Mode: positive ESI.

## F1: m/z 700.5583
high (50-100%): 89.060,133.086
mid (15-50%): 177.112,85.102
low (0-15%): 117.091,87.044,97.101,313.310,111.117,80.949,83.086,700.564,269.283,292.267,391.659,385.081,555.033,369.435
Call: Ion C36H78NO11+, likely [M+NH4]+ of C36H74O11; structure open. Class: Organooxygen compounds. RT = 457 s.
Peak assignments: 700.564: C36H78NO11+ (precursor); 313.310: C20H41O2+; 269.283: C18H37O+; 177.112: C8H17O4+; 133.086: C6H13O3+; 117.091: C6H13O2+; 111.117: C8H15+; 97.101: C7H13+; 89.060: C4H9O2+; 87.044: C4H7O2+; 85.102: C6H13+; 83.086: C6H11+
Ranked candidates for C36H74O11 [M+NH4]+: CCCCCCCCCCCCCCCCOCCOCCOCCOCCOCCOCCOCCOCCOCCOCCO (0.50); something else (0.50)

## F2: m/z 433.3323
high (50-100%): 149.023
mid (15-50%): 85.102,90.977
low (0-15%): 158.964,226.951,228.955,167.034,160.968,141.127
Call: Ion C27H45O4+, likely [M+H]+ of C27H44O4; structure open. RT = 534 s.
Peak assignments: 167.034: C8H7O4+; 149.023: C8H5O3+; 85.102: C6H13+

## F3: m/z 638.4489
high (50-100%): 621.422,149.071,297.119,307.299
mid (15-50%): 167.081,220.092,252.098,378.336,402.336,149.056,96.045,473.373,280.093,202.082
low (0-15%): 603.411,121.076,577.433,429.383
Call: [M+NH4]+ of C33H56N4O7: Rakicidin B, C=C1C=CC(=O)N(C)CC(=O)NC(C(O)C(N)=O)C(=O)OC(C(C)CCCCCCCCCCCCC(C)C)C(C)C(=O)N1, or an isomer much like it. Class: Peptidomimetics. RT = 417 s.
Peak assignments: 621.422: C33H57N4O7+ (NH3 lost); 603.411: C33H55N4O6+ (H2O + NH3 lost); 577.433: C32H57N4O5+ (CH3NO2 lost); 473.373: C29H49N2O3+ (C4H11N3O4 lost); 429.383: C28H49N2O+; 402.336: C26H44NO2+; 378.336: C24H44NO2+; 307.299: C21H39O+; 297.119: C12H17N4O5+; 280.093: C12H14N3O5+; 252.098: C11H14N3O4+; 220.092: C7H14N3O5+; 202.082: C7H12N3O4+; 167.081: C8H11N2O2+; 149.071: C8H9N2O+; 149.056: C4H9N2O4+; 121.076: C7H9N2+; 96.045: C5H6NO+
Ranked candidates for C33H56N4O7 [M+NH4]+: Rakicidin B, C=C1C=CC(=O)N(C)CC(=O)NC(C(O)C(N)=O)C(=O)OC(C(C)CCCCCCCCCCCCC(C)C)C(C)C(=O)N1 (0.40); Rakicidin I, C=C1C=CC(=O)N(C)CC(=O)NC(C(O)C(N)=O)C(=O)OC(C(C)CCCCCCCCCCCCCCC)C(C)C(=O)N1 (0.19); something else (0.41)

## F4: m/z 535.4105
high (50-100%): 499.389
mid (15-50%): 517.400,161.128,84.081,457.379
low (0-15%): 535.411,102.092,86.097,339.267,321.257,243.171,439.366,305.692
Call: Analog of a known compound (CC(CCC(=O)OCC(C)(C)N)C1CCC2C3CCC4CC(O)CCC4(C)C3CC(O)C12C); mass difference +71.0371, +C3H5NO. So [M+H]+ of C31H54N2O5. The formula is firmer than the structure. RT = 374 s.
Peak assignments: 535.411: C31H55N2O5+ (precursor); 517.400: C31H53N2O4+ (H2O lost); 499.389: C31H51N2O3+ (2 H2O lost); 243.171: C12H23N2O3+; 161.128: C7H17N2O2+

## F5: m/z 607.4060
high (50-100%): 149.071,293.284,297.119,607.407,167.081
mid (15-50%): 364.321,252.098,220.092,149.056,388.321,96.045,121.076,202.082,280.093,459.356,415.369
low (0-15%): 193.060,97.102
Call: The ion is C32H55N4O7+. RT = 410 s.
Peak assignments: 607.407: C32H55N4O7+ (precursor); 415.369: C27H47N2O+ (C5H8N2O6 lost); 388.321: C25H42NO2+; 364.321: C23H42NO2+; 297.119: C12H17N4O5+; 293.284: C20H37O+; 280.093: C12H14N3O5+; 252.098: C11H14N3O4+; 220.092: C7H14N3O5+; 202.082: C7H12N3O4+; 193.060: C9H9N2O3+; 167.081: C8H11N2O2+; 149.071: C8H9N2O+; 149.056: C4H9N2O4+; 121.076: C7H9N2+; 97.102: C7H13+; 96.045: C5H6NO+

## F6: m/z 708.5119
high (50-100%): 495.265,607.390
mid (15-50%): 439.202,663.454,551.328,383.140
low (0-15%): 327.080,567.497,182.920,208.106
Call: Not annotated. RT = 427 s

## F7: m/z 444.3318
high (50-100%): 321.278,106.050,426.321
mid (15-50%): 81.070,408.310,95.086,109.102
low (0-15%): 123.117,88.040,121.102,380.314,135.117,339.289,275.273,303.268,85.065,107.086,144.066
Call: Ion C24H46NO6+, likely [M+H]+ of C24H45NO6; structure open. RT = 397 s.
Peak assignments: 426.321: C24H44NO5+ (H2O lost); 408.310: C24H42NO4+ (2 H2O lost); 339.289: C21H39O3+ (C3H7NO3 lost); 321.278: C21H37O2+ (C3H9NO4 lost); 303.268: C21H35O+ (C3H11NO5 lost); 275.273: C20H35+ (C4H11NO6 lost); 144.066: C6H10NO3+; 135.117: C10H15+; 123.117: C9H15+; 121.102: C9H13+; 109.102: C8H13+; 107.086: C8H11+; 106.050: C3H8NO3+; 95.086: C7H11+; 88.040: C3H6NO2+; 85.065: C5H9O+; 81.070: C6H9+

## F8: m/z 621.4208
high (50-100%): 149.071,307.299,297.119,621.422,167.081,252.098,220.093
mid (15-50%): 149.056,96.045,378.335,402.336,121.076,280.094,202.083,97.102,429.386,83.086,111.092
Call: The ion is C33H57N4O7+. Class: Peptidomimetics. May be an in-source fragment of F3. RT = 415 s.
Peak assignments: 621.422: C33H57N4O7+ (precursor); 402.336: C26H44NO2+; 378.335: C22H42N4O+•; 307.299: C21H39O+; 297.119: C12H17N4O5+; 280.094: C12H14N3O5+; 252.098: C11H14N3O4+; 220.093: C7H14N3O5+; 202.083: C7H12N3O4+; 167.081: C8H11N2O2+; 149.071: C8H9N2O+; 149.056: C4H9N2O4+; 121.076: C7H9N2+; 111.092: C6H11N2+; 97.102: C7H13+; 96.045: C5H6NO+; 83.086: C6H11+

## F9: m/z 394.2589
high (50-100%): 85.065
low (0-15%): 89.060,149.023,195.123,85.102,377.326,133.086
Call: Ion C22H36NO5+, likely [M+NH4]+ of C22H32O5; structure open. Class: Benzene and substituted derivatives. RT = 420 s.
Peak assignments: 195.123: C8H19O5+ (C14H17N lost); 149.023: C8H5O3+; 85.102: C6H13+; 85.065: C5H9O+
Ranked candidates for C22H32O5 [M+NH4]+: 1-O-nonyl 2-O-(oxolan-2-ylmethyl) benzene-1,2-dicarboxylate, CCCCCCCCCOC(=O)c1ccccc1C(=O)OCC1CCCO1 (0.31); something else (0.69)

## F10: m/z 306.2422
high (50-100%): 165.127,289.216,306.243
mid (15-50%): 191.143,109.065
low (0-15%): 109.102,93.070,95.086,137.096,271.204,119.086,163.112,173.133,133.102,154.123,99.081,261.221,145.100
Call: Ion formula probably C19H32NO2+. RT = 404 s.
Peak assignments: 306.243: C19H32NO2+ (precursor); 289.216: C19H29O2+ (NH3 lost); 261.221: C18H29O+ (CH3NO lost); 191.143: C13H19O+ (C6H13NO lost); 173.133: C13H17+ (C6H15NO2 lost); 165.127: C11H17O+ (C8H15NO lost); 163.112: C11H15O+ (C8H17NO lost); 154.123: C9H16NO+ (C10H16O lost); 145.100: C11H13+ (C8H19NO2 lost); 137.096: C9H13O+ (C10H19NO lost); 133.102: C10H13+ (C9H19NO2 lost); 119.086: C9H11+ (C10H21NO2 lost); 109.102: C8H13+ (C11H19NO2 lost); 109.065: C7H9O+ (C12H23NO lost); 99.081: C6H11O+; 95.086: C7H11+; 93.070: C7H9+

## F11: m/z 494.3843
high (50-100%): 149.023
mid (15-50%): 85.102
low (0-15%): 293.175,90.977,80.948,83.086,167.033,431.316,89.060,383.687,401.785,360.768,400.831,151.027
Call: Ion C29H52NO5+, likely [M+NH4]+ of C29H48O5; structure open. RT = 456 s.
Peak assignments: 431.316: C27H43O4+ (C2H9NO lost); 293.175: C17H25O4+; 167.033: C8H7O4+; 149.023: C8H5O3+; 85.102: C6H13+; 83.086: C6H11+

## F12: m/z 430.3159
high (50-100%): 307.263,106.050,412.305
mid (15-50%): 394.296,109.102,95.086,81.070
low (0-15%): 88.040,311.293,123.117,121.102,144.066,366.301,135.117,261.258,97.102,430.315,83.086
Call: Ion C23H44NO6+, likely [M+H]+ of C23H43NO6; structure open. RT = 389 s.
Peak assignments: 430.315: C23H44NO6+ (precursor); 412.305: C23H42NO5+ (H2O lost); 394.296: C23H40NO4+ (2 H2O lost); 366.301: C22H40NO3+ (CH2O2 + H2O lost); 311.293: C20H39O2+ (C3H5NO4 lost); 307.263: C20H35O2+ (C3H9NO4 lost); 261.258: C19H33+ (C4H11NO6 lost); 144.066: C6H10NO3+; 135.117: C10H15+; 123.117: C9H15+; 121.102: C9H13+; 109.102: C8H13+; 106.050: C3H8NO3+; 97.102: C7H13+; 95.086: C7H11+; 88.040: C3H6NO2+; 83.086: C6H11+; 81.070: C6H9+

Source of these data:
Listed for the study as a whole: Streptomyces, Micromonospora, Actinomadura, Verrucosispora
Mass spectrometer: Q Exactive
Preparation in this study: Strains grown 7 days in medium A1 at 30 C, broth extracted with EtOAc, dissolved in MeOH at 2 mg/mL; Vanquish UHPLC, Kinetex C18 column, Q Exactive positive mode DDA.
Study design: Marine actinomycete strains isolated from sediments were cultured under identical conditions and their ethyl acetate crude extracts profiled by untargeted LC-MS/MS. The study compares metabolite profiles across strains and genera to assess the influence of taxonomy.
Run details: material: bacterial culture crude extract; time: 7 days; extract: ethyl acetate; method: Q Exactive, C18, positive mode; strain: PTE-076; medium: medium A1
Title: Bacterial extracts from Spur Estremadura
